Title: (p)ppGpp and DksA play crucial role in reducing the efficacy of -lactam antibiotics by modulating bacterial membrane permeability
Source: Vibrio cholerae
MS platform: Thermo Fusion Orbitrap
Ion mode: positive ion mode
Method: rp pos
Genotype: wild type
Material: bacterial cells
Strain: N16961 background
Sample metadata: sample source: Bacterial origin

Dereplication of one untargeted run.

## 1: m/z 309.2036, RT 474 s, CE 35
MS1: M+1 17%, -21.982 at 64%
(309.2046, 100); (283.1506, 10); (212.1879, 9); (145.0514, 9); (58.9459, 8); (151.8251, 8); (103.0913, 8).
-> No confident match or formula.

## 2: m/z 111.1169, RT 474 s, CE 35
(55.0546, 100) = C4H7+; (69.0704, 68) = C5H9+; (93.0705, 60); (91.0549, 38); (95.0495, 34); (55.0181, 28); (83.0859, 21) = C6H11+; (77.0389, 14); (67.0545, 13) = C5H7+; (79.0216, 12); (83.0496, 9); (69.0338, 9); (62.0662, 7); (83.1195, 7).
-> The ion is C8H15+.

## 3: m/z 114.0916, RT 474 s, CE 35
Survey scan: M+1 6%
(114.0920, 100) = C6H12NO+ precursor; (79.0547, 14) = C6H7+; (69.0704, 12) = C5H9+; (96.0813, 7) = C6H10N+; (97.0653, 3) = C6H9O+; (67.0547, 3) = C5H7+; (95.0495, 2); (86.0967, 2) = C5H12N+; (68.0497, 2) = C4H6N+; (72.0812, 2) = C4H10N+; (70.0655, 1) = C4H8N+; (55.0545, 1) = C4H7+; (55.0182, 1) = C3H3O+; (71.0859, 1) = C5H11+; (99.0655, 1); (64.0616, 1); (108.9322, 1); (77.0390, 1).
-> The ion is C6H12NO+.

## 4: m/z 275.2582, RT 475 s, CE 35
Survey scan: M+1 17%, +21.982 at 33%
(59.0496, 100) = C3H7O+; (71.0860, 44) = C5H11+; (57.0703, 41) = C4H9+; (85.1017, 33) = C6H13+; (117.0918, 5) = C6H13O2+; (69.0701, 3).
-> Likely formula C16H34O3 ([M+H]+, ion C16H35O3+).
Candidates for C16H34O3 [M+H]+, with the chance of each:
  1-(1-decoxypropan-2-yloxy)propan-2-ol, CCCCCCCCCCOCC(C)OCC(C)O (0.11)
  CC(C)CCCC(C)CCOCC(C)OCC(C)O (in silico) (0.08)
  not listed (0.81)

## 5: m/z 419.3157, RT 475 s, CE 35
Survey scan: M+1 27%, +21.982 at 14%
(149.0240, 100) = C8H5O3+; (71.0860, 60) = C5H11+; (85.1017, 29) = C6H13+; (57.0703, 24) = C4H9+; (167.0348, 6) = C8H7O4+.
-> Formula C26H42O4 ([M+H]+), rings plus double bonds: 6. No structure assigned.

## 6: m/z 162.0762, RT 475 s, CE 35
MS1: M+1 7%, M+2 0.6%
(73.0289, 100) = C3H5O2+; (116.0712, 23) = C5H10NO2+; (70.0656, 12) = C4H8N+; (162.0768, 4) = C6H12NO4+ precursor.
-> The ion is C6H12NO4+.

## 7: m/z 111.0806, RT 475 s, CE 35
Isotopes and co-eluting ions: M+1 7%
(111.0811, 100) = C7H11O+ precursor; (55.0546, 40) = C4H7+; (69.0704, 30) = C5H9+; (93.0705, 28) = C7H9+; (95.0499, 19) = C6H7O+; (55.0182, 12) = C3H3O+; (91.0548, 12); (67.0546, 8) = C5H7+; (57.0339, 7) = C3H5O+; (77.0391, 6) = C6H5+; (65.0392, 5) = C5H5+; (83.0861, 4) = C6H11+; (93.9775, 4); (52.0625, 3).
-> The ion is C7H11O+.

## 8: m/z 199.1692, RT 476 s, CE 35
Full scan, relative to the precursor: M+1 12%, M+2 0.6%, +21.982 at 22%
(69.0703, 100) = C5H9+; (111.1174, 34) = C8H15+; (104.9487, 10); (74.0970, 9); (83.0861, 7) = C6H11+; (106.9641, 5); (55.0545, 4) = C4H7+; (67.0545, 4); (152.9698, 4); (88.9530, 3).
-> The ion is C12H23O2+.

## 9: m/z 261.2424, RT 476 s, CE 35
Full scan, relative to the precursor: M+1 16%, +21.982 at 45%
(59.0496, 100) = C3H7O+; (103.0759, 38) = C5H11O2+; (57.0703, 37) = C4H9+; (71.0860, 28) = C5H11+; (85.1017, 21) = C6H13+.
-> Likely formula C15H32O3 ([M+H]+, ion C15H33O3+). Class: Organooxygen compounds.
Candidates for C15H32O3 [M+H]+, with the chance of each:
  1-[2-(2-methoxyethoxy)ethoxy]decane, CCCCCCCCCCOCCOCCOC (0.45)
  not listed (0.55)

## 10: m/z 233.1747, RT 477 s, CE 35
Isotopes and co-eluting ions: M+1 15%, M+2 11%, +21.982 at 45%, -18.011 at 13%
(57.0339, 100) = C3H5O+; (59.0496, 39) = C3H7O+; (72.0446, 12); (141.0664, 11); (81.0702, 8) = C6H9+; (187.0720, 6); (115.0757, 5) = C6H11O2+; (169.0614, 5); (73.0287, 4); (80.9481, 3).
-> The ion is C12H25O4+.

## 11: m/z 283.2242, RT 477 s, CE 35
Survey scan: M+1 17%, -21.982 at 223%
(283.2256, 100) = C15H32NaO3+ precursor; (69.0702, 11) = C5H9+; (57.0702, 9) = C4H9+; (80.9482, 7); (95.0859, 7) = C7H11+; (93.0702, 6) = C7H9+; (83.0858, 6) = C6H11+; (121.1020, 5) = C9H13+; (71.0859, 5) = C5H11+; (196.0594, 4); (81.0700, 4) = C6H9+; (265.2513, 4); (252.2988, 4); (200.0818, 4); (185.0997, 4); (133.9947, 4); (125.1593, 4); (107.0863, 4) = C8H11+; (160.9618, 4).
-> Likely formula C15H32O3 ([M+Na]+, ion C15H32NaO3+). Class: Organooxygen compounds. Another ion of the same compound would help confirm this.

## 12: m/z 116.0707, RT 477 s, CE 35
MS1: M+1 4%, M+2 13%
(88.0762, 100) = C4H10NO+; (70.0656, 85) = C4H8N+; (116.0710, 47) = C5H10NO2+ precursor; (84.0447, 38) = C4H6NO+; (56.0499, 24) = C3H6N+; (71.0495, 23) = C4H7O+; (73.0287, 18) = C3H5O2+; (55.0545, 13) = C4H7+; (104.0601, 13); (69.0702, 11); (71.0030, 10).
-> The ion is C5H10NO2+.

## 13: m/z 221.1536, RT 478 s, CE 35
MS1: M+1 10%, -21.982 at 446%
(57.0701, 100) = C4H9+; (109.1016, 86) = C8H13+; (193.1593, 83) = C13H21O+; (111.0810, 72) = C7H11O+; (137.0968, 66) = C9H13O+; (133.1017, 55) = C10H13+; (165.0916, 53) = C10H13O2+; (91.0547, 53) = C7H7+; (81.0703, 49) = C6H9+; (121.0654, 49) = C8H9O+; (107.0860, 47) = C8H11+; (105.0704, 45) = C8H9+; (161.0965, 43) = C11H13O+; (175.1492, 40) = C13H19+; (221.1543, 40) = C14H21O2+ precursor; (67.0545, 39) = C5H7+; (55.0546, 38) = C4H7+; (59.0495, 37) = C3H7O+; (83.0860, 34) = C6H11+; (119.0861, 33) = C9H11+; (69.0702, 30) = C5H9+; (149.9985, 29); (95.0861, 27) = C7H11+; (153.0916, 27) = C9H13O2+; (109.0651, 27) = C7H9O+; (84.9602, 26); (123.1173, 24) = C9H15+; (149.9692, 24).
-> The ion is C14H21O2+.

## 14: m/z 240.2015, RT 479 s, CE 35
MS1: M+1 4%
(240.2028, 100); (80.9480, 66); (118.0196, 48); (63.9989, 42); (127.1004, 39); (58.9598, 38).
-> Unassigned.

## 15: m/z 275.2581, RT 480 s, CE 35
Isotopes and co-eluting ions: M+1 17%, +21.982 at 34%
(59.0496, 100) = C3H7O+; (71.0860, 67) = C5H11+; (85.1017, 48) = C6H13+; (57.0703, 27) = C4H9+; (117.0916, 6) = C6H13O2+; (69.0702, 4) = C5H9+.
-> Likely formula C16H34O3 ([M+H]+, ion C16H35O3+).
Candidates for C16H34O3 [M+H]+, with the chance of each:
  1-(1-decoxypropan-2-yloxy)propan-2-ol, CCCCCCCCCCOCC(C)OCC(C)O (0.11)
  CC(C)CCCC(C)CCOCC(C)OCC(C)O (in silico) (0.08)
  not listed (0.81)

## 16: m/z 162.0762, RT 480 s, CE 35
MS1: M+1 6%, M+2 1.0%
(73.0289, 100) = C3H5O2+; (116.0712, 23) = C5H10NO2+; (70.0656, 11) = C4H8N+; (162.0769, 4) = C6H12NO4+ precursor.
-> The ion is C6H12NO4+.

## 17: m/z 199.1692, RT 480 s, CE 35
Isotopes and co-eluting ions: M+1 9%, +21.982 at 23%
(69.0704, 100) = C5H9+; (111.1175, 36) = C8H15+; (55.0547, 16) = C4H7+; (104.9488, 10); (74.0970, 9); (106.9644, 8); (83.0861, 6) = C6H11+; (58.9429, 4); (71.0495, 4) = C4H7O+; (152.9698, 4); (57.0701, 3).
-> The ion is C12H23O2+.

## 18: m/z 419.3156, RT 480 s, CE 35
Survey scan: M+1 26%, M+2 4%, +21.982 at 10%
(149.0241, 100) = C8H5O3+; (71.0860, 62) = C5H11+; (85.1017, 32) = C6H13+; (57.0703, 25) = C4H9+; (167.0345, 5) = C8H7O4+.
-> Formula only (level 4): C26H42O4, [M+H]+.

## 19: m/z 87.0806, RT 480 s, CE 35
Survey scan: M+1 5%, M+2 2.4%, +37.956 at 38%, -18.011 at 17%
(69.0703, 100) = C5H9+; (87.0808, 44) = C5H11O+ precursor; (61.0532, 10).
-> The ion is C5H11O+.
Candidates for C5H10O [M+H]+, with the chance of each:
  Cyclopentanol, OC1CCCC1 (0.09)
  2-methyl-3-buten-2-ol, C=CC(C)(C)O (0.07)
  not listed (0.84)

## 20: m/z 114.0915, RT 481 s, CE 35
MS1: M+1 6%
(114.0920, 100) = C6H12NO+ precursor; (79.0547, 15) = C6H7+; (69.0703, 12) = C5H9+; (96.0813, 9) = C6H10N+; (95.0496, 2); (97.0652, 2) = C6H9O+; (68.0498, 2) = C4H6N+; (67.0546, 2) = C5H7+; (72.0810, 1) = C4H10N+; (55.0182, 1) = C3H3O+; (55.0546, 1) = C4H7+; (86.0967, 1) = C5H12N+; (70.0655, 1) = C4H8N+; (105.0452, 1); (71.0857, 1) = C5H11+; (101.0917, 1); (81.0576, 1); (86.0603, 1).
-> The ion is C6H12NO+.

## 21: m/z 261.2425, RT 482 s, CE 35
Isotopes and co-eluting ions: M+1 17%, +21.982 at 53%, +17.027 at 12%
(59.0496, 100) = C3H7O+; (103.0760, 37) = C5H11O2+; (57.0703, 35) = C4H9+; (71.0860, 28) = C5H11+; (85.1017, 21) = C6H13+.
-> Likely formula C15H32O3 ([M+H]+, ion C15H33O3+). Class: Organooxygen compounds.
Candidates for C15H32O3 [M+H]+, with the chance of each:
  1-[2-(2-methoxyethoxy)ethoxy]decane, CCCCCCCCCCOCCOCCOC (0.45)
  not listed (0.55)

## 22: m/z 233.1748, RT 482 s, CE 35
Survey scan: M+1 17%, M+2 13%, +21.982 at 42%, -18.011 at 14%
(57.0339, 100) = C3H5O+; (59.0496, 41) = C3H7O+; (141.0667, 15); (72.0447, 8); (73.0287, 7) = C3H5O2+; (81.0703, 6) = C6H9+; (115.0759, 5) = C6H11O2+; (113.0713, 5); (187.0721, 5); (79.0547, 4) = C6H7+; (55.0545, 3); (136.8814, 3); (99.0807, 3); (87.8731, 3).
-> The ion is C12H25O4+.
